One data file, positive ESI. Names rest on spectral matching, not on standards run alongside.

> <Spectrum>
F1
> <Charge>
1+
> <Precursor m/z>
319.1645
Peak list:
(166.0858,100) <C9H12NO2+>; (148.0758,90) <C9H10NO+>; (194.0820,73);
(301.1543,69) <C17H21N2O3+>; (319.1661,53) <precursor>; (273.1583,32) <C16H21N2O2+>;
(289.1571,16); (195.0826,15); (134.0610,11);
(299.1324,11); (291.1659,9); (176.0669,8);
(132.0825,7); (149.0809,7); (257.1310,7);
(317.1485,7); (259.1439,7) <C15H19N2O2+>; (167.0851,7) <C13H11+>;
(271.1425,7) <C16H19N2O2+>; (302.1614,6); (274.1658,6);
(177.0851,6); (303.1633,5); (178.0905,5);
(121.0887,5); (83.9003,5); (108.0860,4);
(231.1491,4) <C14H19N2O+>
Annotation: C17H23N2O4+; most likely C17H22N2O4 as [M+H]+. No structure assigned. Elutes at 3.6 min.

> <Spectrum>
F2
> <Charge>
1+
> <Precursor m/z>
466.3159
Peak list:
(412.2849,100) <C26H38NO3+>; (430.2950,54) <C26H40NO4+>; (337.2521,34) <C24H33O+>;
(413.2884,30); (448.3022,19); (319.2426,16) <C24H31+>;
(227.1456,14); (213.1657,12); (431.2999,11);
(466.3212,9); (464.2835,9); (199.1473,9) <C15H19+>;
(211.1482,8) <C16H19+>; (338.2592,8); (173.1311,7) <C13H17+>;
(119.0874,6); (209.1330,6) <C16H17+>; (171.1133,6);
(432.3065,6); (229.1584,5) <C16H21O+>; (158.0802,5) <C7H12NO3+ (*C(C)CCC(=O)NCC(=O)O)>;
(137.0952,5); (223.1546,5); (121.1005,5);
(227.1791,5) <C17H23+>; (304.1859,5); (201.1648,5);
(237.1663,5)
Annotation: C26H43NO6, seen as [M+H]+. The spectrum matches glycocholic acid, CC(CCC(=O)NCC(=O)O)C1CCC2C3C(O)CC4CC(O)CCC4(C)C3CC(O)C12C (MSI level 2). Elutes at 4.3 min.

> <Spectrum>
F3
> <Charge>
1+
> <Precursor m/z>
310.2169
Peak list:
(265.1592,100) <C19H21O+>; (310.2177,61) <precursor>; (105.0335,44) <C7H5O+>;
(223.1149,32); (266.1673,28); (165.0686,15) <C13H9+>;
(288.1583,11); (162.0153,11); (151.9901,11);
(113.0599,10); (205.0995,9); (199.1472,9) <C15H19+>;
(129.0724,9); (101.0402,8); (255.1333,8);
(282.0976,8); (294.1478,8); (222.1334,7);
(293.1729,7); (124.0744,7) <C7H10NO+>; (266.1427,7);
(117.0701,7) <C9H9+>; (204.0891,6); (308.2002,6);
(136.9280,6); (188.1172,6); (218.1041,6);
(247.1492,6)
Annotation: The ion is C21H28NO+. Class: Benzene and substituted derivatives. Elutes at 4.5 min.

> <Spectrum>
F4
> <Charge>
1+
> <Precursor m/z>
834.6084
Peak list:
(355.2633,100) <C24H35O2+>; (373.2734,58) <C24H37O3+>; (431.2769,53) <C26H39O5+>;
(426.3212,46) <C24H44NO5+>; (356.2663,28); (817.5818,27) <C48H81O10+>;
(374.2768,17); (818.5875,17) <C48H82O10+•>; (427.3243,13);
(391.2838,6) <C24H39O4+>; (819.5887,4); (432.2783,4);
(632.9147,4); (632.4113,4); (337.2509,4);
(834.6069,4) <precursor>; (357.2694,3); (245.1538,3);
(213.1650,3); (447.2420,3); (449.2878,2);
(428.3268,2); (375.2794,2)
Annotation: The ion is C48H84NO10+. Class: Steroids and steroid derivatives. Elutes at 4.7 min.

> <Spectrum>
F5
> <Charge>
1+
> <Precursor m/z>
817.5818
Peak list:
(355.2633,100) <C24H35O2+>; (373.2734,65) <C24H37O3+>; (817.5810,26) <precursor>;
(356.2664,25); (374.2769,17); (799.5756,9);
(391.2823,5) <C24H39O4+>; (245.1527,4) <C16H21O2+>; (337.2516,4) <C24H33O+>;
(357.2708,4); (213.1618,4); (800.5773,3);
(199.1478,3); (319.2416,2); (247.1662,2);
(781.5622,2)
Annotation: The ion is C48H81O10+. Elutes at 4.8 min.

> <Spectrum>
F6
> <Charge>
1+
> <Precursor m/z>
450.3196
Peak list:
(414.3006,100) <C26H40NO3+>; (432.3132,28); (415.3068,24);
(339.2695,16); (321.2581,12) <C24H33+>; (201.1647,11);
(215.1796,8) <C16H23+>; (238.1458,8); (175.1494,8);
(177.1268,8) <C12H17O+>; (433.3180,7); (254.2034,7);
(173.1325,5) <C13H17+>; (322.2502,5); (241.1928,5);
(231.1726,4); (416.3074,4); (121.1010,4) <C9H13+>;
(311.2221,4); (229.1869,4); (226.1584,4);
(255.2108,4); (149.1320,4); (163.1141,3);
(131.0891,3); (243.1695,3); (189.1643,3) <C14H21+>;
(311.2648,3)
Annotation: Tentative: Glycoursodeoxycholic acid (C26H43NO5, [M+H]+), CC(CCC(=O)NCC(=O)O)C1CCC2C3C(O)CC4CC(O)CCC4(C)C3CCC12C, or a close isomer. The isomer Glycohyodeoxycholic acid (CC(CCC(=O)NCC(=O)O)C1CCC2C3CC(O)C4CC(O)CCC4(C)C3CCC12C) fits about as well. Class: Lipids and lipid-like molecules / Steroids and steroid derivatives. Elutes at 4.9 min.

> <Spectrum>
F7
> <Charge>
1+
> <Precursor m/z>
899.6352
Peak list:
(414.3017,100) <C29H38N2+•>; (450.3232,92) <C29H42N2O2+•>; (432.3100,32) <C26H42NO4+>;
(415.3044,28); (451.3197,24) <C30H43O3+>; (339.2675,14) <C24H35O+>;
(433.3161,11); (899.6362,9) <precursor>; (211.1492,8);
(416.2920,6); (321.2563,6) <C24H33+>; (191.1393,6) <C8H19N2O3+>;
(210.1133,6); (452.3343,5) <C26H46NO5+>; (215.1807,5);
(504.2339,5); (181.0990,4); (311.2825,4);
(503.2389,4) <C26H35N2O8+>; (257.1940,4); (147.1157,4);
(264.1597,4); (417.3302,4); (201.1662,4);
(135.1172,3); (504.2711,3); (340.2730,3);
(450.2726,3)
Annotation: The ion is C52H87N2O10+. Class: Steroids and steroid derivatives. Elutes at 4.9 min.

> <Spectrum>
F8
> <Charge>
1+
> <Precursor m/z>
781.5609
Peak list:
(391.2844,100) <C24H39O4+>; (355.2630,79) <C24H35O2+>; (373.2738,66) <C24H37O3+>;
(392.2875,28); (337.2523,25) <C24H33O+>; (356.2674,19);
(374.2776,18); (781.5616,15) <precursor>; (338.2557,6);
(319.2423,5) <C24H31+>; (199.1487,5) <C15H19+>; (357.2716,5);
(393.2911,4); (247.1704,4); (375.2827,3);
(159.1184,3); (213.1633,2); (173.1335,2);
(191.1438,2); (161.1333,2)
Annotation: The ion is C48H77O8+. Class: Steroids and steroid derivatives. Elutes at 5.1 min.

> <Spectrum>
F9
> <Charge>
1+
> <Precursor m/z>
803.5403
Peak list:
(413.2656,100) <C24H38NaO4+>; (414.2686,27); (803.5416,13) <precursor>;
(391.2824,8); (415.2765,6); (409.3140,4) <C21H45O7+>;
(431.2801,4); (374.2767,3); (243.1544,2);
(373.2691,2); (408.3232,2)
Annotation: The ion is C48H76NaO8+. Class: Steroids and steroid derivatives. Elutes at 5.2 min.

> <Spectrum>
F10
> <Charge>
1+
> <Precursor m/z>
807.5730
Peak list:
(415.2818,100); (413.2663,50); (416.2854,30);
(414.2704,16); (807.5701,13) <precursor>; (433.2932,13);
(357.2760,9) <C22H38NaO2+>; (608.4186,7); (608.9208,6);
(358.2805,4); (609.4225,4); (417.2910,3);
(449.2548,3); (607.9125,2); (805.5440,2)
Annotation: The ion is C48H80NaO8+. Elutes at 5.5 min.

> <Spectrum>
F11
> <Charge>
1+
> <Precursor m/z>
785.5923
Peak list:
(357.2787,100) <C24H37O2+>; (358.2817,26); (375.2897,21) <C24H39O3+>;
(785.5930,16) <precursor>; (373.2739,11) <C24H37O3+>; (355.2635,8) <C24H35O2+>;
(783.5770,7); (376.2928,6); (339.2681,5) <C24H35O+>;
(767.5793,3); (215.1791,3); (359.2850,3);
(247.1691,3); (337.2527,3); (374.2770,3);
(356.2665,3); (195.1381,2); (765.5671,2);
(221.1544,2); (393.3009,2)
Annotation: The ion is C48H81O8+. Class: Steroids and steroid derivatives. Elutes at 5.5 min.

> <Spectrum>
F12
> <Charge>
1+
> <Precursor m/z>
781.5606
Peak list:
(357.2784,100) <C24H37O2+>; (373.2733,75) <C24H37O3+>; (355.2620,66) <C24H35O2+>;
(337.2515,29) <C24H33O+>; (356.2670,21); (358.2809,21);
(374.2766,19); (375.2882,18) <C24H39O3+>; (781.5555,8) <precursor>;
(261.1859,8); (391.2819,7) <C24H39O4+>; (319.2432,6);
(376.2939,6); (247.1707,6); (195.1387,5);
(159.1165,5) <C12H15+>; (339.2652,5); (161.1327,5) <C12H17+>;
(149.1334,4); (338.2566,4); (765.5629,4);
(201.1629,4); (213.1607,4); (199.1489,3);
(285.2161,3); (359.2997,3); (767.5831,3);
(147.1159,3)
Annotation: The ion is C48H77O8+. Class: Steroids and steroid derivatives. Elutes at 5.5 min.

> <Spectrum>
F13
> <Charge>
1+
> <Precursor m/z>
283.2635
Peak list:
(247.2419,100) <C18H31+>; (265.2531,68) <C18H33O+>; (135.1173,67) <C10H15+>;
(97.1032,45); (157.1232,37); (153.1271,33) <C10H17O+>;
(95.0881,27); (283.2632,25) <precursor>; (167.1425,24) <C11H19O+>;
(149.1310,24); (143.1048,23); (163.1473,23);
(171.1414,22); (177.1610,21); (185.1532,20) <C11H21O2+>;
(85.1047,19); (139.1122,18) <C9H15O+>; (123.1181,16);
(195.1714,14); (125.0945,14); (129.0935,14);
(113.0953,14) <C7H13O+>; (181.1590,12) <C12H21O+>; (125.1379,12);
(111.0799,11) <C7H11O+>; (213.1850,11) <C13H25O2+>; (81.0697,10) <C6H9+>;
(115.0741,10)
Annotation: The ion is C18H35O2+. Elutes at 6.5 min.

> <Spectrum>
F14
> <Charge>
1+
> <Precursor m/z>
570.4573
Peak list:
(570.4565,100) <precursor>; (553.4301,66) <C29H61O9+>; (133.0864,20) <C6H13O3+>;
(554.4359,16); (177.1108,12) <C8H17O4+>; (89.0603,11) <C4H9O2+>;
(85.1010,8) <C6H13+>; (221.1402,8) <C13H19NO2+•>; (371.2307,7);
(271.2613,6); (183.2122,6); (99.1155,4);
(87.0446,4) <C4H7O2+>; (113.1361,4); (91.0783,3);
(265.1662,3); (315.2977,3); (95.0881,2);
(550.3418,2); (255.2264,2); (509.4065,2);
(567.9996,2); (178.1463,2); (463.2478,2);
(516.7226,2); (117.0472,2); (554.2234,2);
(568.8714,2)
Annotation: C29H64NO9+; most likely C29H60O9 as [M+NH4]+. No structure assigned. Elutes at 7.0 min.
Candidates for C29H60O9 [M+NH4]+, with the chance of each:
- 0.33 CCCCCCCCCCCCCOCCOCCOCCOCCOCCOCCOCCOCCO
- 0.07 CC(C)CCCCCCCCCCOCCOCCOCCOCCOCCOCCOCCOCCO
- 0.60 something else

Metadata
Sample origin: Homo sapiens
Acquired on: maXis
Study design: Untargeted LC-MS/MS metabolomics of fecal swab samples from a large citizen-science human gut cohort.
Material: feces
Clinical group: unhealthy (not otherwise specified)
Extract: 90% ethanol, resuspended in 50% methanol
Data set: AmericanGut3K dataset
Repository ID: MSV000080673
